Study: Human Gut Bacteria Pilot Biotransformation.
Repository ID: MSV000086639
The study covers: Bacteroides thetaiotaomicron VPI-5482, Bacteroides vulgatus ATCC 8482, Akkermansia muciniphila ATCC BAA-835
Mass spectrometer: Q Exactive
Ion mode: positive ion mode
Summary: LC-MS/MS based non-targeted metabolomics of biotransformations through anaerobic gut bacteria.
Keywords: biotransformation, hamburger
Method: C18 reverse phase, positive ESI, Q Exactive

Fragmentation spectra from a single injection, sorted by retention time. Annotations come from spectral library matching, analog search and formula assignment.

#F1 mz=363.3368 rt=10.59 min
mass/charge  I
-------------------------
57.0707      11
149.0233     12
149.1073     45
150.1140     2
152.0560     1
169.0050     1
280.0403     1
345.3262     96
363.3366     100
Ion C23H43N2O+, likely [M+H]+ of C23H42N2O; structure open.
Peaks: m/z 57.0707 C4H9+; m/z 149.1073 C9H13N2+; m/z 345.3262 C23H41N2+ (H2O lost); m/z 363.3366 C23H43N2O+ precursor

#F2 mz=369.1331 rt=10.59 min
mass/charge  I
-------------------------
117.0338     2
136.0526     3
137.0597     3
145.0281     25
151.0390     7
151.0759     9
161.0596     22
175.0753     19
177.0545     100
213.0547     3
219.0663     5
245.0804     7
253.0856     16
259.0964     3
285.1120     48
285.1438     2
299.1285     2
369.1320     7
Putatively curcumin (C21H20O6, [M+H]+): COc1cc(C=CC(=O)CC(=O)C=Cc2ccc(O)c(OC)c2)ccc1O The spectrum does not separate it from COc1ccc(C=CC(=O)CC(=O)C=Cc2cccc(O)c2OC)cc1O. Class: Diarylheptanoids.
Peaks: m/z 117.0338 C8H5O+; m/z 137.0597 C8H9O2+; m/z 145.0281 C9H5O2+; m/z 151.0390 C8H7O3+; m/z 151.0759 C9H11O2+; m/z 161.0596 C10H9O2+; m/z 175.0753 C11H11O2+; m/z 177.0545 C10H9O3+; m/z 213.0547 C13H9O3+; m/z 219.0663 C12H11O4+; m/z 245.0804 C14H13O4+; m/z 253.0856 C16H13O3+; m/z 259.0964 C15H15O4+; m/z 285.1120 C17H17O4+ (C4H4O2 lost); m/z 299.1285 C18H19O4+ (C3H2O2 lost); m/z 369.1320 C21H21O6+ precursor

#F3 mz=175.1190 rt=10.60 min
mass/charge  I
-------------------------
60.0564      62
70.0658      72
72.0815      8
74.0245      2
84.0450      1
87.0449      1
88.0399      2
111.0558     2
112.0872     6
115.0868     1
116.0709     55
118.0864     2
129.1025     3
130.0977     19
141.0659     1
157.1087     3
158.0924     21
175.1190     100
[M+H]+ of Arginine (C6H14N4O2); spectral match. N=C(N)NCCCC(N)C(=O)O. Belongs to Organic acids and derivatives / Carboxylic acids and derivatives.
Peaks: m/z 70.0658 C4H8N+; m/z 72.0815 C4H10N+; m/z 112.0872 C5H10N3+ (CH5NO2 lost); m/z 115.0868 C5H11N2O+ (CH4N2O lost); m/z 116.0709 C5H10NO2+ from *CCCC(N)C(=O)O; m/z 130.0977 C5H12N3O+ (CH3NO lost); m/z 157.1087 C6H13N4O+ (H2O lost); m/z 158.0924 C6H12N3O2+ (NH3 lost); m/z 175.1190 C6H15N4O2+ precursor

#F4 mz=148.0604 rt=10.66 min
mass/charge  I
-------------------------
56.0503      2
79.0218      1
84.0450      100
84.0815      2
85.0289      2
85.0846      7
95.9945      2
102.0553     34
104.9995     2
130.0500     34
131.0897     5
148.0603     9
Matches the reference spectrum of glutamic acid. Formula C5H9NO4, ion [M+H]+, structure NC(CCC(=O)O)C(=O)O. Class: Carboxylic acids and derivatives.
Peaks: m/z 56.0503 C3H6N+ (C2H4O4 lost); m/z 84.0450 C4H6NO+ (CH2O2 + H2O lost); m/z 85.0289 C4H5O2+ (CH5NO2 lost); m/z 102.0553 C4H8NO2+ (CH2O2 lost); m/z 130.0500 C5H8NO3+ (H2O lost); m/z 148.0603 C5H10NO4+ precursor

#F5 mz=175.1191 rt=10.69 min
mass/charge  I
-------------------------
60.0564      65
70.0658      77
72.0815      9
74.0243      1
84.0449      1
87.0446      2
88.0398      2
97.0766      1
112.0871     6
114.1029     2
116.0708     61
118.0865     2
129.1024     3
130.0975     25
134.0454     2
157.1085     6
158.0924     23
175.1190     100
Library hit: Arginine; C6H14N4O2; [M+H]+; N=C(N)NCCCC(N)C(=O)O. (Carboxylic acids and derivatives).
Peaks: m/z 70.0658 C4H8N+; m/z 72.0815 C4H10N+; m/z 112.0871 C5H10N3+ (CH5NO2 lost); m/z 114.1029 C5H12N3+ (CH3NO2 lost); m/z 116.0708 C5H10NO2+ from *CCCC(N)C(=O)O; m/z 130.0975 C5H12N3O+ (CH3NO lost); m/z 157.1085 C6H13N4O+ (H2O lost); m/z 158.0924 C6H12N3O2+ (NH3 lost); m/z 175.1190 C6H15N4O2+ precursor

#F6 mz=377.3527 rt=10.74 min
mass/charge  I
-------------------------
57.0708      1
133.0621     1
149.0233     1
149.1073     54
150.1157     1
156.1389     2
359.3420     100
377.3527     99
Ion formula C24H45N2O+; adduct and structure open.
Peaks: m/z 149.1073 C9H13N2+; m/z 359.3420 C24H43N2+ (H2O lost); m/z 377.3527 C24H45N2O+ precursor

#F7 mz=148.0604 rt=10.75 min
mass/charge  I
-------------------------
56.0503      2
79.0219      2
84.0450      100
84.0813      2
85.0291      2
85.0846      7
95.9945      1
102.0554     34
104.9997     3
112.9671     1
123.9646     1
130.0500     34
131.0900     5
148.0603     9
C5H9NO4, seen as [M+H]+. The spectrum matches glutamic acid, NC(CCC(=O)O)C(=O)O (MSI level 2).
Peaks: m/z 56.0503 C3H6N+ (C2H4O4 lost); m/z 84.0450 C4H6NO+ (CH2O2 + H2O lost); m/z 85.0291 C4H5O2+ (CH5NO2 lost); m/z 102.0554 C4H8NO2+ (CH2O2 lost); m/z 130.0500 C5H8NO3+ (H2O lost); m/z 148.0603 C5H10NO4+ precursor

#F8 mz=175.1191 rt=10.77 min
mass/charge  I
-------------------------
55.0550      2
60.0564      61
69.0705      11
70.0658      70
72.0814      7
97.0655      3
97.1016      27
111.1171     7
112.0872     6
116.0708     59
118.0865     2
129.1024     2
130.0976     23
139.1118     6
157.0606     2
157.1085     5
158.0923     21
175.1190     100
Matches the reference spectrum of Arginine. Formula C6H14N4O2, ion [M+H]+, structure N=C(N)NCCCC(N)C(=O)O.
Peaks: m/z 70.0658 C4H8N+; m/z 72.0814 C4H10N+; m/z 112.0872 C5H10N3+ (CH5NO2 lost); m/z 116.0708 C5H10NO2+ from *CCCC(N)C(=O)O; m/z 130.0976 C5H12N3O+ (CH3NO lost); m/z 157.1085 C6H13N4O+ (H2O lost); m/z 158.0923 C6H12N3O2+ (NH3 lost); m/z 175.1190 C6H15N4O2+ precursor
